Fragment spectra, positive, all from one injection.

Spectrum(title="F1", selectedIonMz=306.2789, z="1+", energy=40, peakList={55.0550: (4, "C4H7+"), 57.0704: (1, "C4H9+"), 67.0549: (5, "C5H7+"), 69.0705: (4, "C5H9+"), 79.0549: (1, "C6H7+"), 81.0704: (4, "C6H9+"), 83.0861: (1, "C6H11+"), 85.0527: 1, 86.0607: (1, "C4H8NO+"), 90.9772: 1, 91.0544: (1, "C7H7+"), 93.0704: (1, "C7H9+"), 95.0860: (3, "C7H11+"), 97.1011: (1, "C7H13+"), 98.0604: (9, "C5H8NO+"), 107.0856: (1, "C8H11+ loss of C12H25NO"), 109.1014: (1, "C8H13+ loss of C12H23NO"), 112.0763: (1, "C6H10NO+ loss of C14H26"), 140.1068: (1, "C8H14NO+ loss of C12H22"), 154.1227: (1, "C9H16NO+ loss of C11H20"), 182.1544: (1, "C11H20NO+ loss of C9H16"), 208.1695: (1, "C13H22NO+ loss of C7H14"), 215.9394: 1, 222.1852: (1, "C14H24NO+ loss of C6H12"), 300.9826: 1, 306.2786: (100, "C20H36NO+ (precursor)")})
Result: Ion formula C20H36NO+; adduct and structure open. Possibly formed in the source. RT 11.4 min.

Spectrum(title="F2", selectedIonMz=857.5137, z="1+", energy=40, peakList={67.0549: (8, "C5H7+"), 81.0704: (9, "C6H9+"), 95.0860: (7, "C7H11+"), 203.0531: (6, "C6H12NaO6+"), 283.0189: (100, "C6H13NaO9P+"), 575.5040: 11, 597.4836: 7, 857.5118: (16, "C43H79NaO13P+ (precursor)")})
Result: Likely formula C43H79O13P ([M+Na]+, ion C43H79NaO13P+). Likely class: Glycerophospholipids. RT 11.4 min.

Spectrum(title="F3", selectedIonMz=663.4530, z="1+", energy=40, peakList={57.0706: 48, 147.1170: 6, 161.0293: 7, 233.0373: 4, 251.0477: 18, 300.9776: 15, 327.0780: (100, "C18H16O4P+"), 383.1407: (77, "C22H24O4P+"), 439.2027: (79, "C26H32O4P+"), 495.2662: (72, "C30H40O4P+ loss of C12H24"), 496.2720: 6, 551.3284: (78, "C34H48O4P+ loss of C8H16"), 552.3297: 8, 607.3893: 76, 608.3959: 7})
Result: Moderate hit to Tris(2,4-di-tert-butylphenyl)phosphate, CC(C)(C)c1ccc(OP(=O)(Oc2ccc(C(C)(C)C)cc2C(C)(C)C)Oc2ccc(C(C)(C)C)cc2C(C)(C)C)c(C(C)(C)C)c1; C42H63O4P as [M+H]+. The formula is firmer than the structure. Compound class: Organic acids and derivatives > Organic phosphoric acids and derivatives. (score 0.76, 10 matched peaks). RT 11.4 min.

Spectrum(title="F4", selectedIonMz=427.3566, z="1+", energy=40, peakList={55.0549: (42, "C4H7+"), 57.0706: (18, "C4H9+"), 67.0550: (6, "C5H7+"), 69.0704: (49, "C5H9+"), 71.0860: (8, "C5H11+"), 81.0704: (15, "C6H9+"), 83.0860: (100, "C6H11+"), 84.9600: 9, 90.9770: 19, 93.0702: (5, "C7H9+"), 95.0857: (10, "C7H11+"), 97.0652: (6, "C6H9O+"), 97.1015: (12, "C7H13+"), 107.0857: (5, "C8H11+"), 109.0648: (7, "C7H9O+"), 109.1016: (10, "C8H13+"), 133.0353: 4, 133.1012: (4, "C10H13+"), 161.0297: 10, 161.0973: (4, "C11H13O+"), 175.1134: 5, 234.1110: 5, 240.9619: 7, 253.1937: 5, 271.2061: (17, "C19H27O+ loss of C10H20O"), 290.9400: 8, 300.9490: 27, 300.9907: 7, 368.2837: 12, 396.2785: 19, 409.3474: (7, "C29H45O+ loss of H2O"), 417.3419: 5, 427.3567: (88, "C29H47O2+ (precursor)")})
Result: Likely formula C29H46O2 ([M+H]+, ion C29H47O2+). Likely class: Steroids and steroid derivatives. RT 11.4 min.
Structure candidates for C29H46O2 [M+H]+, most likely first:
  6% 6-Hydroxystigmasta-4,22-dien-3-one, CCC(C=CC(C)C1CCC2C3CC(O)C4=CC(=O)CCC4(C)C3CCC12C)C(C)C
  5% 7-Oxostigmasterol, CCC(C=CC(C)C1CCC2C3C(=O)C=C4CC(O)CCC4(C)C3CCC12C)C(C)C
  4% CCC(C=CC(C)C1CCC2C3C=CC4(O)CC(=O)CCC4(C)C3CCC12C)C(C)C
  85% none of these

Spectrum(title="F5", selectedIonMz=812.6145, z="1+", energy=40, peakList={86.0970: (24, "C5H12N+"), 125.0000: (17, "C2H6O4P+"), 184.0735: (100, "C5H15NO4P+"), 213.8344: 8})
Result: phosphatidylcholine; PC 38:3; C46H86NO8P; [M+H]+. RT 11.4 min.

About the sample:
Sample origin: Triticum aestivum
Acquired on: Thermo Q Exactive HF-X Orbitrap
Material: grain
Method: positive polarity, C18
Extract: 80% methanol
Strain: Zhoumai 22
Sample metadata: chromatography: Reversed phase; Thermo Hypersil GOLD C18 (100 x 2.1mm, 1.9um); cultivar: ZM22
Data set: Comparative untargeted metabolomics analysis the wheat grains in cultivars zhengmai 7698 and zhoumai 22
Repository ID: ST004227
